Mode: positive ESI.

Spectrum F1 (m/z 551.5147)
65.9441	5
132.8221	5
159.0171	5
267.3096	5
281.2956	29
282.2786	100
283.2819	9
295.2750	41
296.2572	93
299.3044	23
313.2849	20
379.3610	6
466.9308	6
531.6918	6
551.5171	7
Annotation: Tentative composition C34H67N2O3+. Eluted at 11.3 min.
Peak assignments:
- 281.2956 C18H37N2+
- 282.2786 C18H36NO+
- 295.2750 C18H35N2O+
- 296.2572 C18H34NO2+
- 299.3044 C18H39N2O+
- 313.2849 C18H37N2O2+
- 551.5171 precursor

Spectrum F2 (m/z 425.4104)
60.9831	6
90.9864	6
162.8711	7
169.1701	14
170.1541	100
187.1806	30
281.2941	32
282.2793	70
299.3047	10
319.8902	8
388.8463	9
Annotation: Ion C26H53N2O2+, likely [M+H]+ of C26H52N2O2; structure open. Eluted at 11.0 min.
Peak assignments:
- 169.1701 C10H21N2+
- 170.1541 C10H20NO+
- 187.1806 C10H23N2O+
- 281.2941 C18H37N2+ (C8H16O2 lost)
- 282.2793 C18H36NO+ (C8H17NO lost)
- 299.3047 C18H39N2O+ (C8H14O lost)
Chance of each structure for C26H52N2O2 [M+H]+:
- 0.20 CCCCCCCCCCCCCCCC(=O)NCCNC(=O)CCCCCCC (in silico)
- 0.80 other

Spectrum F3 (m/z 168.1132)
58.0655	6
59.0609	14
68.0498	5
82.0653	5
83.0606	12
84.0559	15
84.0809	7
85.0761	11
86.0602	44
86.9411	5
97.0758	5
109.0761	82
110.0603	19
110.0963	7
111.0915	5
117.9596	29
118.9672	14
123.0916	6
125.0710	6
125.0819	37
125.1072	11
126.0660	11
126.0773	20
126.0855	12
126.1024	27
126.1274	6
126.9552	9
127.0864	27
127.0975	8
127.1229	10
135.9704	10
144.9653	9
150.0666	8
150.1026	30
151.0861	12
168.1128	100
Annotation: Ion formula C8H14N3O+; adduct and structure open. Eluted at 5.9 min.
Peak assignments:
- 58.0655 C3H8N+ (C5H6N2O lost)
- 59.0609 C2H7N2+ (C6H7NO lost)
- 68.0498 C4H6N+ (C4H8N2O lost)
- 82.0653 C5H8N+ (C3H6N2O lost)
- 83.0606 C4H7N2+ (C4H7NO lost)
- 84.0559 C3H6N3+ (C5H8O lost)
- 84.0809 C5H10N+ (C3H4N2O lost)
- 85.0761 C4H9N2+ (C4H5NO lost)
- 86.0602 C4H8NO+ (C4H6N2 lost)
- 97.0758 C5H9N2+ (C3H5NO lost)
- 109.0761 C6H9N2+ (C2H5NO lost)
- 110.0603 C6H8NO+ (C2H6N2 lost)
- 110.0963 C7H12N+ (CH2N2O lost)
- 111.0915 C6H11N2+ (C2H3NO lost)
- 123.0916 C7H11N2+ (CH3NO lost)
- 125.0710 C6H9N2O+ (C2H5N lost)
- 125.1072 C7H13N2+ (HNCO lost)
- 126.0660 C5H8N3O+ (C3H6 lost)
- 126.1024 C6H12N3+ (C2H2O lost)
- 127.0864 C6H11N2O+ (C2H3N lost)
- 150.1026 C8H12N3+ (H2O lost)
- 151.0861 C8H11N2O+ (NH3 lost)
- 168.1128 precursor

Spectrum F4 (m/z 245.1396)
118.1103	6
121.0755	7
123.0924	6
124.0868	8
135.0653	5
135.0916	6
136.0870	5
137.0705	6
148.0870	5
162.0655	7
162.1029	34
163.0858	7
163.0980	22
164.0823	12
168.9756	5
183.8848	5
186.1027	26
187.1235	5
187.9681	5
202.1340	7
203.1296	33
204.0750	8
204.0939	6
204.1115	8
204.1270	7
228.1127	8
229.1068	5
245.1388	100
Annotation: Formula only (level 4): C13H16N4O, [M+H]+. Eluted at 5.8 min.
Peak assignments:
- 121.0755 C7H9N2+ (C6H8N2O lost)
- 123.0924 C7H11N2+ (C6H6N2O lost)
- 124.0868 C6H10N3+ (C7H7NO lost)
- 135.0916 C8H11N2+ (C5H6N2O lost)
- 136.0870 C7H10N3+ (C6H7NO lost)
- 137.0705 C7H9N2O+ (C6H8N2 lost)
- 148.0870 C8H10N3+ (C5H7NO lost)
- 162.0655 C8H8N3O+ (C5H9N lost)
- 162.1029 C9H12N3+ (C4H5NO lost)
- 163.0858 C9H11N2O+ (C4H6N2 lost)
- 163.0980 C8H11N4+ (C5H6O lost)
- 164.0823 C8H10N3O+ (C5H7N lost)
- 186.1027 C11H12N3+ (C2H5NO lost)
- 187.1235 C12H15N2+ (CH2N2O lost)
- 202.1340 C12H16N3+ (HNCO lost)
- 203.1296 C11H15N4+ (C2H2O lost)
- 228.1127 C13H14N3O+ (NH3 lost)
- 245.1388 precursor

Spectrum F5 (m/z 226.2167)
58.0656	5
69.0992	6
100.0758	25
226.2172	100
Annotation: Ion formula C14H28NO+; adduct and structure open. Eluted at 10.2 min.
Peak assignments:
- 58.0656 C3H8N+ (C11H20O lost)
- 100.0758 C5H10NO+ (C9H18 lost)
- 226.2172 precursor

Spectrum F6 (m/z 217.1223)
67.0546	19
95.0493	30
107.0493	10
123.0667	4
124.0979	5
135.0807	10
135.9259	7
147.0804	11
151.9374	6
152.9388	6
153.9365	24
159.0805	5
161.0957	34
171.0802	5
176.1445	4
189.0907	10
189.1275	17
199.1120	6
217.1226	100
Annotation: Ion formula C14H17O2+; adduct and structure open. Eluted at 2.4 min.
Peak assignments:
- 67.0546 C5H7+ (C9H10O2 lost)
- 95.0493 C6H7O+ (C8H10O lost)
- 107.0493 C7H7O+ (C7H10O lost)
- 135.0807 C9H11O+ (C5H6O lost)
- 147.0804 C10H11O+ (C4H6O lost)
- 159.0805 C11H11O+ (C3H6O lost)
- 161.0957 C11H13O+ (C3H4O lost)
- 171.0802 C12H11O+ (C2H6O lost)
- 189.0907 C12H13O2+ (C2H4 lost)
- 189.1275 C13H17O+ (CO lost)
- 199.1120 C14H15O+ (H2O lost)
- 217.1226 precursor

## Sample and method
Acquired on: Q Exactive
Run type: blank
Method: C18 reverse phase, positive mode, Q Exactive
Study: CMI - SEED - Cecum Metabolomics
Tags: rat, cecum, SEED, CMI
MassIVE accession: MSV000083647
